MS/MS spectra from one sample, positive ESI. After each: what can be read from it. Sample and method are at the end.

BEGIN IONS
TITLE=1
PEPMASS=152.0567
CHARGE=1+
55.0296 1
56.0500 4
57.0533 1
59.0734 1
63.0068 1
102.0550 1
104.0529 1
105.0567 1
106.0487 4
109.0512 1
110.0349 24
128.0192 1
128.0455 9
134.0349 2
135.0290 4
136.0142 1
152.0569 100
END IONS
Ion formula C5H6N5O+; adduct and structure open. Likely class: Imidazopyrimidines. (p = 1.00). Retention time: 22 s.
Peak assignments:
m/z 152.0569 C5H6N5O+ (precursor)
m/z 110.0349 C4H4N3O+ (CH2N2 lost)
m/z 56.0500 C3H6N+ (C2N4O lost)

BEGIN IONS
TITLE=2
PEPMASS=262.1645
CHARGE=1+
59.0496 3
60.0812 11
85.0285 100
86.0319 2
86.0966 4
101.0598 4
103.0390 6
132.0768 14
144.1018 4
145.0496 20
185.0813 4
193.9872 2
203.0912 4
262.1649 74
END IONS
Fragments are those of a acylcarnitine. Mass fits CAR 5:0;O, C12H23NO5, as [M+H]+. Only the carbons, unsaturation and extra oxygens of the chain are known. Retention time: 23 s.
Peak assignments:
m/z 262.1649 C12H24NO5+ (precursor)
m/z 145.0496 C6H9O4+
m/z 144.1018 C7H14NO2+
m/z 103.0390 C4H7O3+
m/z 101.0598 C5H9O2+
m/z 86.0966 C5H12N+
m/z 85.0285 C4H5O2+
m/z 60.0812 C3H10N+

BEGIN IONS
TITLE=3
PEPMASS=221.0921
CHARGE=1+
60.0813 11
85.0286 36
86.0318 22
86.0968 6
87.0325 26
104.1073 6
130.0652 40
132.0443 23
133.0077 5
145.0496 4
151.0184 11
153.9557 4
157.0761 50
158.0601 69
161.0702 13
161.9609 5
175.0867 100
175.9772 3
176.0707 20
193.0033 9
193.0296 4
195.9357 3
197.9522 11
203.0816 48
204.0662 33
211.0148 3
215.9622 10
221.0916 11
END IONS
C11H13N2O3+; most likely C11H12N2O3 as [M+H]+. No structure assigned. (p = 0.83). Retention time: 24 s.
Chance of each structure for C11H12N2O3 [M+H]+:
Oxindolylalanine, NC(CC1C(=O)Nc2ccccc21)C(=O)O, p=42%
O=CC1CC2(O)c3ccccc3NC2(O)N1, p=13%
none of these, p=45%
Peak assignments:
m/z 221.0916 C11H13N2O3+ (precursor)
m/z 204.0662 C11H10NO3+ (NH3 lost)
m/z 203.0816 C11H11N2O2+ (H2O lost)
m/z 176.0707 C10H10NO2+ (CH3NO lost)
m/z 175.0867 C10H11N2O+ (CH2O2 lost)
m/z 161.0702 C9H9N2O+ (C2H4O2 lost)
m/z 158.0601 C10H8NO+ (CH5NO2 lost)
m/z 157.0761 C10H9N2+ (CH2O2 + H2O lost)
m/z 132.0443 C8H6NO+ (C3H7NO2 lost)
m/z 130.0652 C9H8N+ (C2H5NO3 lost)
m/z 85.0286 C4H5O2+

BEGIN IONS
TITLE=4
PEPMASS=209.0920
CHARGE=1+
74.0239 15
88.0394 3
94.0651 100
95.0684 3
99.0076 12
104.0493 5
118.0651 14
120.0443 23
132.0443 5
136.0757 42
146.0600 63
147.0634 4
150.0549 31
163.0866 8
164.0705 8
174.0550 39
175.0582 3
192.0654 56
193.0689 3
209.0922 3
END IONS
[M+H]+ of Kynurenine (C10H12N2O3); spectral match. NC(CC(=O)c1ccccc1N)C(=O)O. Compound class: Organic oxygen compounds / Organooxygen compounds. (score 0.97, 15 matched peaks). Retention time: 28 s.
Peak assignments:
m/z 209.0922 C10H13N2O3+ (precursor)
m/z 192.0654 C10H10NO3+ (NH3 lost)
m/z 174.0550 C10H8NO2+ (H2O + NH3 lost)
m/z 164.0705 C9H10NO2+ (CH3NO lost)
m/z 163.0866 C9H11N2O+ (CH2O2 lost)
m/z 150.0549 C8H8NO2+ (C2H5NO lost)
m/z 146.0600 C9H8NO+ (CH5NO2 lost)
m/z 136.0757 C8H10NO+ from *CC(=O)c1ccccc1N
m/z 132.0443 C8H6NO+ (C2H7NO2 lost)
m/z 120.0443 C7H6NO+ from *C(=O)c1ccccc1N
m/z 118.0651 C8H8N+ (C2H5NO3 lost)
m/z 104.0493 C7H6N+
m/z 99.0076 C4H3O3+
m/z 94.0651 C6H8N+ from *c1ccccc1N
m/z 88.0394 C3H6NO2+
m/z 74.0239 C2H4NO2+

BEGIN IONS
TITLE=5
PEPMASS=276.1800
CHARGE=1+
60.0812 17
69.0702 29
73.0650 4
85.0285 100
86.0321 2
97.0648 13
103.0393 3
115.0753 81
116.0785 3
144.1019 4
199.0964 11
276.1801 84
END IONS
acylcarnitine; CAR 6:0;O; C13H25NO5; [M+H]+. Retention time: 28 s.
Peak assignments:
m/z 276.1801 C13H26NO5+ (precursor)
m/z 199.0964 C10H15O4+ (C3H11NO lost)
m/z 144.1019 C7H14NO2+
m/z 115.0753 C6H11O2+
m/z 97.0648 C6H9O+
m/z 85.0285 C4H5O2+
m/z 69.0702 C5H9+
m/z 60.0812 C3H10N+
